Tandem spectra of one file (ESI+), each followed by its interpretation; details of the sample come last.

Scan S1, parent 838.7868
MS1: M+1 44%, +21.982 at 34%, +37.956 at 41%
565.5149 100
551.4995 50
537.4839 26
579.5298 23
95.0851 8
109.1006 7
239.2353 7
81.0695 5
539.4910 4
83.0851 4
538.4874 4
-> triacylglycerol; TG 49:0; C52H100O6; [M+NH4]+. It comes off at 917 s. Energy setting: 27.

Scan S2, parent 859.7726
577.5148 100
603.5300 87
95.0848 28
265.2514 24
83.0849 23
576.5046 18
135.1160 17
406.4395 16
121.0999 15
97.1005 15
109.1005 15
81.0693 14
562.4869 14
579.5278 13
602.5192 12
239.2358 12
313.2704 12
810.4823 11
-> C55H103O6+; most likely C55H102O6 as [M+H]+. No structure assigned. Class: Glycerolipids. It comes off at 912 s. Energy setting: 27.

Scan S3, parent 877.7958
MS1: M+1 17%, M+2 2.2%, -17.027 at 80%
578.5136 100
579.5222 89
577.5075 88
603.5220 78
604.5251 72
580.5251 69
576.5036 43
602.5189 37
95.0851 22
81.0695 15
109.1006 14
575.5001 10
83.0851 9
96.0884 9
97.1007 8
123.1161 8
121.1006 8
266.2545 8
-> Composition C54H105N2O6+; not identified further. This ion alone may not settle the call. It comes off at 890 s. Energy setting: 27.

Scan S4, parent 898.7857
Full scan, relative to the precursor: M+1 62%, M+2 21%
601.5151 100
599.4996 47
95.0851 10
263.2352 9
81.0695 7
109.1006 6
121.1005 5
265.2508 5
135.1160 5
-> Lipid: TG 54:5 (C57H100O6, [M+NH4]+). Only the total of carbons and double bonds is known. It comes off at 885 s. Energy setting: 27.

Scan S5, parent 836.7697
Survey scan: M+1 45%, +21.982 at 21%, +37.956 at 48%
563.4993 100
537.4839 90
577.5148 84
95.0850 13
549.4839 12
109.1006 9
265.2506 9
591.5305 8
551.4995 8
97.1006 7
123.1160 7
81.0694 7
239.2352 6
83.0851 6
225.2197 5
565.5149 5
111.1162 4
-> Level 3: TG 49:1 | C52H98O6 | [M+NH4]+. It comes off at 896 s. Energy setting: 27.

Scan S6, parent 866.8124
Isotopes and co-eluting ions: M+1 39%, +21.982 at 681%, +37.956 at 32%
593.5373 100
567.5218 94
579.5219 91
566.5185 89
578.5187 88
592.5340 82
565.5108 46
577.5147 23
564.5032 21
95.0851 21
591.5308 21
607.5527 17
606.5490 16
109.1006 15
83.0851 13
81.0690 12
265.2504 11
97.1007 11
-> Precursor ion composition C54H108NO6+; no structure assigned. It comes off at 914 s. Energy setting: 27.

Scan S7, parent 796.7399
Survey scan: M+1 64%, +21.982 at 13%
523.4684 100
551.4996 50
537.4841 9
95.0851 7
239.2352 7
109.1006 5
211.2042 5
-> triacylglycerol; TG 46:0; C49H94O6; [M+NH4]+. Sum composition; the individual chains are not resolved. It comes off at 890 s. Energy setting: 27.

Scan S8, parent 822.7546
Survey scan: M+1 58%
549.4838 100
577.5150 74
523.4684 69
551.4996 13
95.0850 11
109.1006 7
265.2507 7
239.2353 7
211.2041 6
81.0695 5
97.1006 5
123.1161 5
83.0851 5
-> triacylglycerol; TG 48:1; C51H96O6; [M+NH4]+. It comes off at 898 s. Energy setting: 27.

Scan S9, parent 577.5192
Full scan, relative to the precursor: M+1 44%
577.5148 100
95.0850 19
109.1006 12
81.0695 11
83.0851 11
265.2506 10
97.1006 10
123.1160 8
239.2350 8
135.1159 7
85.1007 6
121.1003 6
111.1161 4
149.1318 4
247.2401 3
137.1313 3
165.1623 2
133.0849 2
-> Composition C37H69O4+; not identified further. It comes off at 908 s. Energy setting: 27.

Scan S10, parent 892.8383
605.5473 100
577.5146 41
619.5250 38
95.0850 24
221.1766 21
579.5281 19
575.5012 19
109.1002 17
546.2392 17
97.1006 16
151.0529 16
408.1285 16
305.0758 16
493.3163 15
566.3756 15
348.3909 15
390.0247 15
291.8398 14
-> Composition C56H110NO6+; not identified further. Class: Glycerolipids. It comes off at 895 s. Energy setting: 27.

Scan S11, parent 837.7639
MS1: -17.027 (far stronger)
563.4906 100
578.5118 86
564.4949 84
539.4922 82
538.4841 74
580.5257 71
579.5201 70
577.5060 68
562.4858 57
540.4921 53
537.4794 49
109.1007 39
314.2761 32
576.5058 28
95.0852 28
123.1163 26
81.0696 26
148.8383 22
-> Composition C51H101N2O6+; not identified further. This ion alone may not settle the call. It comes off at 889 s. Energy setting: 27.

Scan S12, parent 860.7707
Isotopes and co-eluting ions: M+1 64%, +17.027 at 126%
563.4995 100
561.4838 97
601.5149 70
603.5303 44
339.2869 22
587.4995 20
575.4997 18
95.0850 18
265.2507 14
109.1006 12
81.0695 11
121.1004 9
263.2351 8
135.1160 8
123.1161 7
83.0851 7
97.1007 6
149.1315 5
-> Lipid: TG 51:3 (C54H98O6, [M+NH4]+). It comes off at 889 s. Energy setting: 27.

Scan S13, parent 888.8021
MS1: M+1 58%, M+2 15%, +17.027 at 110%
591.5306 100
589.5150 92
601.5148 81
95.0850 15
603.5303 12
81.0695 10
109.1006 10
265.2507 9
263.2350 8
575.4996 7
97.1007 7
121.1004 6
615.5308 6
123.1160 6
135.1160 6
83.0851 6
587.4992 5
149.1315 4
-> [M+NH4]+ of TG 53:3, C56H102O6 (rule-based lipid annotation). It comes off at 908 s. Energy setting: 27.

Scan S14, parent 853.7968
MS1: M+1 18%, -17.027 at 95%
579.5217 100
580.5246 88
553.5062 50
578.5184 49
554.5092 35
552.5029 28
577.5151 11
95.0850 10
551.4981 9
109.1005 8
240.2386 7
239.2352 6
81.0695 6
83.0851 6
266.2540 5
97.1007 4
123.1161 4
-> Composition C52H105N2O6+; not identified further. This ion alone may not settle the call. It comes off at 906 s. Energy setting: 27.

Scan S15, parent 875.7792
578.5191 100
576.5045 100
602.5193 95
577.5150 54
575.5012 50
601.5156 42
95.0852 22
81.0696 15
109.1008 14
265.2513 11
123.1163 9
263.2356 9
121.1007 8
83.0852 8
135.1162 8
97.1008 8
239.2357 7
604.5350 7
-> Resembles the [M+NH4]+ spectrum of TG 50:3 (m/z 846.7545); the precursor differs by +CH3N. Likely C54H99NO6, observed as [M+NH4]+. Treat the relationship as a lead only. It comes off at 887 s. Energy setting: 27.

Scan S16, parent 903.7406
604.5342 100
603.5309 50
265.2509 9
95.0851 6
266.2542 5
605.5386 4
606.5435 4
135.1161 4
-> Tentative composition C57H100NaO6+. It comes off at 903 s. Energy setting: 27.

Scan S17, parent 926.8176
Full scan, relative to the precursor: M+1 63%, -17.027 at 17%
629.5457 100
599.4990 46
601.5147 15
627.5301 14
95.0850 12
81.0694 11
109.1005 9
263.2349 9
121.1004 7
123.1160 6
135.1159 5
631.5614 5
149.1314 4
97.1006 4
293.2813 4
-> Level 3: TG 56:5 | C59H104O6 | [M+NH4]+. It comes off at 908 s. Energy setting: 27.

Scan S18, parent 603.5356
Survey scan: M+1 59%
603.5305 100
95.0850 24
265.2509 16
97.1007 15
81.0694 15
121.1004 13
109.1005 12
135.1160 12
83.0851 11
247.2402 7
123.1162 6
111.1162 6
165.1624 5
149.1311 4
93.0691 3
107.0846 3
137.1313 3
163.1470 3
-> Composition C39H71O4+; not identified further. Class: Glycerolipids. It comes off at 916 s. Energy setting: 27.

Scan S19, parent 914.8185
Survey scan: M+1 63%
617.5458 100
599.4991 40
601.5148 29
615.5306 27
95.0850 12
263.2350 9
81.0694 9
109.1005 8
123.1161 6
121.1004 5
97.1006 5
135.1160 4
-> triacylglycerol; TG 55:4; C58H104O6; [M+NH4]+. Only the total of carbons and double bonds is known. It comes off at 900 s. Energy setting: 27.

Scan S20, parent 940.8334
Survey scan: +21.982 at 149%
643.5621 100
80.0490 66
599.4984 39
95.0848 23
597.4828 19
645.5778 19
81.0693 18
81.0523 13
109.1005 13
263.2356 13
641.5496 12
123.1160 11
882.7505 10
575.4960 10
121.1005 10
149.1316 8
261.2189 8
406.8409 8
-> Composition C60H110NO6+; not identified further. Class: Glycerolipids. It comes off at 904 s. Energy setting: 27.

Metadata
Species: Helicoverpa armigera
MS platform: Thermo Fusion Tribrid Orbitrap
Sample: method: positive mode; medium: artificial diet; material: whole larvae; time: early response (0.5-6 h); treatment: artificial diet with rCanPI-7 protease inhibitor; chromatography: Reversed phase; ACQUITY UPLC HSS T3 (100 x 2.1mm,1.8um)
Title: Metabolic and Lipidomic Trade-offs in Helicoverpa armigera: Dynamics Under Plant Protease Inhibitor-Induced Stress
